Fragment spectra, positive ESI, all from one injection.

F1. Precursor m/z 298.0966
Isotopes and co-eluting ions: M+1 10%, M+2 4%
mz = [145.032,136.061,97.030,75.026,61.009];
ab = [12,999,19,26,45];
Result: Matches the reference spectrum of 5'-methylthioadenosine. Formula C11H15N5O3S, ion [M+H]+, structure CSCC1OC(n2cnc3c(N)ncnc32)C(O)C1O. A positional isomer or stereoisomer could give the same spectrum. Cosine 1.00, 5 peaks. Observed at 96 s.
Peak formulas, by exact mass: 145.032: C6H9O2S+; 136.061: C5H6N5+ protonated adenine; 75.026: C3H7S+; 61.009: C2H5S+

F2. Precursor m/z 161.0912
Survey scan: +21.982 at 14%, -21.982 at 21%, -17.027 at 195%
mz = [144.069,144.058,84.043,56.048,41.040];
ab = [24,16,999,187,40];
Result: Likely formula C6H12N2O3 ([M+H]+, ion C6H13N2O3+). Observed at 97 s.
Possible structures for C6H12N2O3 [M+H]+ (probability): Methyl 2,5-diamino-5-oxopentanoate, COC(=O)C(N)CCC(N)=O: 12%; not listed: 88%
Peak formulas, by exact mass: 84.043: C4H6NO+ (C2H7NO2 lost); 41.040: C3H5+

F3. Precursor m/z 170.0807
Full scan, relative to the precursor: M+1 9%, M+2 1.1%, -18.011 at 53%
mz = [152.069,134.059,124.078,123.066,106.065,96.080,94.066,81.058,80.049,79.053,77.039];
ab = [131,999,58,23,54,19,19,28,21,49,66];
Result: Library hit: pyridoxine; C8H11NO3; [M+H]+; Cc1ncc(CO)c(CO)c1O. Stereochemistry is not determined. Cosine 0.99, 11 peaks. Observed at 98 s.
Peak formulas, by exact mass: 152.069: C8H10NO2+ (H2O lost); 134.059: C8H8NO+ (2 H2O lost); 106.065: C7H8N+ (CH2O2 + H2O lost); 96.080: C6H10N+ (C2H2O3 lost); 94.066: C6H8N+ (C2H4O3 lost); 80.049: C5H6N+ (C3H6O3 lost); 79.053: C6H7+ (C2H5NO3 lost); 77.039: C6H5+ (C2H7NO3 lost)

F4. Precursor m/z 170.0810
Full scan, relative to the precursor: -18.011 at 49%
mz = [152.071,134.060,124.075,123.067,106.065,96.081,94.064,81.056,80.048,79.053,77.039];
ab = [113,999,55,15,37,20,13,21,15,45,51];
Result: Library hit: pyridoxine; C8H11NO3; [M+H]+; Cc1ncc(CO)c(CO)c1O. No standard was run, so an isomer is possible. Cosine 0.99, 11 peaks. Observed at 101 s.
Peak formulas, by exact mass: 152.071: C8H10NO2+ (H2O lost); 134.060: C8H8NO+ (2 H2O lost); 124.075: C7H10NO+ (CH2O2 lost); 106.065: C7H8N+ (CH2O2 + H2O lost); 96.081: C6H10N+ (C2H2O3 lost); 94.064: C6H8N+ (C2H4O3 lost); 80.048: C5H6N+ (C3H6O3 lost); 79.053: C6H7+ (C2H5NO3 lost); 77.039: C6H5+ (C2H7NO3 lost)

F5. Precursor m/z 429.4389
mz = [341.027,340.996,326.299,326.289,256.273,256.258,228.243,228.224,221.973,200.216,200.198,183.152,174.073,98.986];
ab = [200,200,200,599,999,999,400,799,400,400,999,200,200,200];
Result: No confident match or formula. Observed at 104 s.

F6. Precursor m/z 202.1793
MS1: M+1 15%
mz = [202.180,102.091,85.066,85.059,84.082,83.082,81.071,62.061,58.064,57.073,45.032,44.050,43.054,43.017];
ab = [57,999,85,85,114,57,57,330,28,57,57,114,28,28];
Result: [M+H]+, C11H23NO2, CC1(C)CC(O)CC(C)(C)N1CCO, 4-Hydroxy-1-(2-hydroxyethyl)-2,2,6,6-tetramethylpiperidine [level 2]. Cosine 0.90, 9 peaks. Observed at 108 s.
Peak formulas, by exact mass: 202.180: precursor; 102.091: C5H12NO+; 84.082: C5H10N+ tetrahydropyridinium (piperidine type); 81.071: C6H9+; 62.061: C2H8NO+; 58.064: C3H8N+; 44.050: C2H6N+

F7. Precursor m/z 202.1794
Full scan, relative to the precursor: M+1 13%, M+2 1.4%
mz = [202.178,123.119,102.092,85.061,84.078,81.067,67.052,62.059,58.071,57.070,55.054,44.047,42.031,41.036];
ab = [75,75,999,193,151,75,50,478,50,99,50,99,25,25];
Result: [M+H]+, C11H23NO2, CC1(C)CC(O)CC(C)(C)N1CCO, 4-Hydroxy-1-(2-hydroxyethyl)-2,2,6,6-tetramethylpiperidine [level 2] Isomers are not excluded. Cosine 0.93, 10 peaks. Observed at 108 s.
Peak formulas, by exact mass: 202.178: precursor; 102.092: C5H12NO+; 62.059: C2H8NO+; 57.070: C4H9+

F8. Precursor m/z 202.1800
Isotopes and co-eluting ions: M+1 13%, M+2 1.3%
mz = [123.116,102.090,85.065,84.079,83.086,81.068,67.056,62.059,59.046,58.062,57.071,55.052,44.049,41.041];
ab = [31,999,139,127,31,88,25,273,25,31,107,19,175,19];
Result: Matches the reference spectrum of 4-Hydroxy-1-(2-hydroxyethyl)-2,2,6,6-tetramethylpiperidine. Formula C11H23NO2, ion [M+H]+, structure CC1(C)CC(O)CC(C)(C)N1CCO. Observed at 113 s.
Peak formulas, by exact mass: 123.116: C9H15+ (C2H9NO2 lost); 85.065: C5H9O+; 83.086: C6H11+; 62.059: C2H8NO+; 57.071: C4H9+; 44.049: C2H6N+

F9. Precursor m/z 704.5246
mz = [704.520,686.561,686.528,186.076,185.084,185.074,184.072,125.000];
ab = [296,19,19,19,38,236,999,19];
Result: Likely formula C38H74NO8P ([M+H]+, ion C38H75NO8P+). Likely class: Glycerophospholipids. Observed at 118 s.
Peak formulas, by exact mass: 704.520: precursor; 184.072: C5H15NO4P+

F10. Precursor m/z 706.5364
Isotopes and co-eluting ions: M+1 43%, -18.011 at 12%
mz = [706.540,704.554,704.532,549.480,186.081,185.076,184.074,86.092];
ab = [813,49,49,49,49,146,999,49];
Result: Fragments are those of a phosphatidylcholine. Mass fits PC 30:0, C38H76NO8P, as [M+H]+. Only the total of carbons and double bonds is known. Observed at 118 s.

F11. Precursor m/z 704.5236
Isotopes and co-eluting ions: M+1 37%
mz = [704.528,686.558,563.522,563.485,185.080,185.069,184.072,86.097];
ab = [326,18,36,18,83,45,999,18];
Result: Lipid: PC 30:1 (C38H74NO8P, [M+H]+). Sum composition; the individual chains are not resolved. Observed at 120 s.
Peak formulas, by exact mass: 704.528: precursor; 185.080: C9H13O4+; 184.072: C5H15NO4P+

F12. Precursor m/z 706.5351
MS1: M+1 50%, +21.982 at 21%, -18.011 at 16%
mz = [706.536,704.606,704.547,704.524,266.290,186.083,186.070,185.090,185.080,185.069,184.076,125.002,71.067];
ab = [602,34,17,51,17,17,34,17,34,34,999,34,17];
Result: Likely formula C38H76NO8P ([M+H]+, ion C38H77NO8P+). Observed at 120 s.
Peak formulas, by exact mass: 706.536: precursor; 184.076: C12H10NO+

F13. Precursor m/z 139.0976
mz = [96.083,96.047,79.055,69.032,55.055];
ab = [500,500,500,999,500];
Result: Composition C6H11N4+; not identified further. May be an in-source fragment. Observed at 122 s.
Peak formulas, by exact mass: 55.055: C4H7+ (C2H4N4 lost)

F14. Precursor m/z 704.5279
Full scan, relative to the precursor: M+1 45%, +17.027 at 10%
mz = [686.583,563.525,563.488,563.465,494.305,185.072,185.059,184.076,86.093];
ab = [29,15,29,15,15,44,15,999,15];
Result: Likely formula C38H74NO8P ([M+H]+, ion C38H75NO8P+). Likely class: Glycerophospholipids. Observed at 125 s.
Peak formulas, by exact mass: 184.076: C12H10NO+

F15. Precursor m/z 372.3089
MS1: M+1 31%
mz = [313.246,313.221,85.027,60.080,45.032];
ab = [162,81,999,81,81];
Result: Composition C21H42NO4+; not identified further. Observed at 126 s.
Peak formulas, by exact mass: 85.027: C4H5O2+; 60.080: C3H10N+; 45.032: C2H5O+

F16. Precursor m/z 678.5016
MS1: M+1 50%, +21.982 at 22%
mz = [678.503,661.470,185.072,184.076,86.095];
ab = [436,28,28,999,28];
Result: Likely formula C36H72NO8P ([M+H]+, ion C36H73NO8P+). Observed at 126 s.
Peak formulas, by exact mass: 678.503: precursor; 184.076: C12H10NO+

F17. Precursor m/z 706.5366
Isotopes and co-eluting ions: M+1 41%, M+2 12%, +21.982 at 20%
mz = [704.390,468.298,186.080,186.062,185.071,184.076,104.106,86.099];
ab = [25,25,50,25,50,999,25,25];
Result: Likely formula C38H76NO8P ([M+H]+, ion C38H77NO8P+). Likely class: Glycerophospholipids. Observed at 128 s.
Peak formulas, by exact mass: 184.076: C12H10NO+

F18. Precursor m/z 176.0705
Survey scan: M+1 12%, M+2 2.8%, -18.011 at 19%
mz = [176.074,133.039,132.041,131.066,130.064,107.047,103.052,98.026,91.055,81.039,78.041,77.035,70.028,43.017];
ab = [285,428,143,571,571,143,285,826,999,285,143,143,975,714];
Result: Composition C10H10NO2+; not identified further. May be an in-source fragment. Observed at 129 s.
Peak formulas, by exact mass: 130.064: C9H8N+ (CH2O2 lost); 91.055: C7H7+ (C3H3NO2 lost); 70.028: C3H4NO+; 43.017: C2H3O+

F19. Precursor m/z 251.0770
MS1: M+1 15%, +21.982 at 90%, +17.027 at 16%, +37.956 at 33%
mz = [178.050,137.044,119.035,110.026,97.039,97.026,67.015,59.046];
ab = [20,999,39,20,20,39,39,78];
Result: Likely formula C10H10N4O4 ([M+H]+, ion C10H11N4O4+). Observed at 129 s.
Possible structures for C10H10N4O4 [M+H]+ (probability): O=c1[nH]cnc2c1ncn2C1OC(CO)=CC1O: 7%; O=c1[nH]cnc2c1ncn2C1C=C(O)C(CO)O1 (in silico): 4%; not listed: 89%
Peak formulas, by exact mass: 137.044: C5H5N4O+

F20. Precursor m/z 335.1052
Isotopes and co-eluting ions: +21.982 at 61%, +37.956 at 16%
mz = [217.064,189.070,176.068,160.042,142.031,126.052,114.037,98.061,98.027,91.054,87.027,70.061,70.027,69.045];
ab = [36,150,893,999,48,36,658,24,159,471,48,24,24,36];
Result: Neutral formula C16H18N2O4S ([M+H]+); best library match Penicillin G, SMILES CC1(C)SC2C(N=C(O)Cc3ccccc3)C(=O)N2C1C(=O)O. Isomers are not excluded. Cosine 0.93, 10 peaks. Observed at 129 s.
Peak formulas, by exact mass: 160.042: C6H10NO2S+; 142.031: C6H8NOS+; 114.037: C5H8NS+; 98.061: C5H8NO+; 91.054: C7H7+ benzyl/tropylium; 87.027: C4H7S+; 69.045: C3H5N2+

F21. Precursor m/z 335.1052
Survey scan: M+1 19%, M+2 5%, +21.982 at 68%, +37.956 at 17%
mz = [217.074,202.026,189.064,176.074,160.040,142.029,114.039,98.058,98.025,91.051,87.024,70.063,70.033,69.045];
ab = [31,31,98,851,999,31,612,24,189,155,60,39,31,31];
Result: Neutral formula C16H18N2O4S ([M+H]+); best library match Penicillin G, SMILES CC1(C)SC2C(N=C(O)Cc3ccccc3)C(=O)N2C1C(=O)O. Regioisomers cannot be ruled out by MS2. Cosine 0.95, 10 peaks. Observed at 132 s.
Peak formulas, by exact mass: 189.064: C10H9N2O2+; 176.074: C7H14NO2S+; 160.040: C9H6NO2+; 98.025: C4H4NO2+; 91.051: C2H7N2O2+; 69.045: C3H5N2+

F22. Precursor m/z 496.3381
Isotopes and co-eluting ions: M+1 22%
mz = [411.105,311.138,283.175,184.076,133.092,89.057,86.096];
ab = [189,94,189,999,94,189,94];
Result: Composition C24H51NO7P+; not identified further. Likely class: Glycerophospholipids. Observed at 133 s.
Peak formulas, by exact mass: 184.076: C12H10NO+; 86.096: C5H12N+

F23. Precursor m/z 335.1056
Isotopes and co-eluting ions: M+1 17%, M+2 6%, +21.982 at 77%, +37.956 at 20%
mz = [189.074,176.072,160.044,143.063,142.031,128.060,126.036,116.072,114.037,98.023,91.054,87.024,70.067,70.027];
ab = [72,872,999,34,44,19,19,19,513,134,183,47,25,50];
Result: Level 2: Penicillin G | C16H18N2O4S | [M+H]+ | CC1(C)SC2C(N=C(O)Cc3ccccc3)C(=O)N2C1C(=O)O. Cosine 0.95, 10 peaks. Observed at 133 s.
Peak formulas, by exact mass: 189.074: C12H13S+; 160.044: C6H10NO2S+; 143.063: C6H11N2S+; 142.031: C6H8NOS+; 114.037: C5H8NS+; 98.023: C4H4NO2+; 91.054: C7H7+ benzyl/tropylium

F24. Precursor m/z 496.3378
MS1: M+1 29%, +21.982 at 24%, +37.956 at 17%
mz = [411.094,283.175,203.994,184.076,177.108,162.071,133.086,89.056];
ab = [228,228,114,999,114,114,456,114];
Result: Composition C24H51NO7P+; not identified further. Likely class: Glycerophospholipids. Observed at 135 s.
Peak formulas, by exact mass: 184.076: C12H10NO+

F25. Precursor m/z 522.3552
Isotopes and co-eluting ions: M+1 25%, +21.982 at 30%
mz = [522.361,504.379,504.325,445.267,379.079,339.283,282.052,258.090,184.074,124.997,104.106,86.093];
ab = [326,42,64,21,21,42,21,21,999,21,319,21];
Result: Level 3: LPC 18:1 | C26H52NO7P | [M+H]+. The chain is known only by its carbons and double bonds. Observed at 136 s.
Peak formulas, by exact mass: 104.106: C5H14NO+

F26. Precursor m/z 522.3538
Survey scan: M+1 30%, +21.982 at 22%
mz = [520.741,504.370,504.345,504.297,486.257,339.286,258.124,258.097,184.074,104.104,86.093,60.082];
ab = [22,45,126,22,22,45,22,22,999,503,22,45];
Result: Composition C26H53NO7P+; not identified further. Observed at 139 s.
Peak formulas, by exact mass: 504.345: C26H51NO6P+ (H2O lost); 60.082: C3H10N+

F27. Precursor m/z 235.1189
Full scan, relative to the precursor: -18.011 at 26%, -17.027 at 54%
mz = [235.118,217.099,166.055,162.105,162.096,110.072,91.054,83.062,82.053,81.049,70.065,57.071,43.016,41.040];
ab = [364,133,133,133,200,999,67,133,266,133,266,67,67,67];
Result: Composition C11H15N4O2+; not identified further. Likely class: Carboxylic acids and derivatives. Observed at 141 s.
Peak formulas, by exact mass: 235.118: precursor; 110.072: C5H8N3+; 91.054: C7H7+; 83.062: C4H7N2+; 70.065: C4H8N+; 57.071: C4H9+; 41.040: C3H5+

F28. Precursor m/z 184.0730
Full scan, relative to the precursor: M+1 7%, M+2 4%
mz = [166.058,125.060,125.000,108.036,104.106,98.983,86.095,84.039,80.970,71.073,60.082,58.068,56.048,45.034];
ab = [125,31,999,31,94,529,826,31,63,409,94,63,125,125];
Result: Composition C5H15NO4P+; not identified further. May be an in-source fragment. Observed at 142 s.
Peak formulas, by exact mass: 125.000: C2H6O4P+ (C3H9N lost); 104.106: C5H14NO+ (HPO3 lost); 98.983: H4O4P+ (C5H11N lost); 60.082: C3H10N+; 45.034: C2H5O+

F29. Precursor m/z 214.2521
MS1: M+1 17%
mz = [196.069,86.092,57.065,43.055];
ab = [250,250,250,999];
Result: Composition C14H32N+; not identified further. Likely class: Organonitrogen compounds. Observed at 142 s.
Peak formulas, by exact mass: 43.055: C3H7+

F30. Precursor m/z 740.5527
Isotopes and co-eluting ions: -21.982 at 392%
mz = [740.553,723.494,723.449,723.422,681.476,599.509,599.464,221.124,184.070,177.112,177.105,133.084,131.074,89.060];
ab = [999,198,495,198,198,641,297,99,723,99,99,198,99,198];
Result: Composition C40H80NNaO7P+; not identified further. Likely class: Glycerophospholipids. Another ion of the same compound would help confirm this. Observed at 142 s.
Peak formulas, by exact mass: 740.553: precursor; 681.476: C37H71NaO7P+ (C3H9N lost); 599.509: C34H73NaO4P+

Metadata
Source: Homo sapiens
Instrument: ABI Sciex 6600 TripleTOF
Sample: genotype: circLARP2 knockout; strain: PLC/PRF/5 (PLC) hepatocellular carcinoma cell line; material: Cultured cells; chromatography: HILIC; ACQUITY UPLC BEH Amide (100 x 2.1mm,1.7um)
Project: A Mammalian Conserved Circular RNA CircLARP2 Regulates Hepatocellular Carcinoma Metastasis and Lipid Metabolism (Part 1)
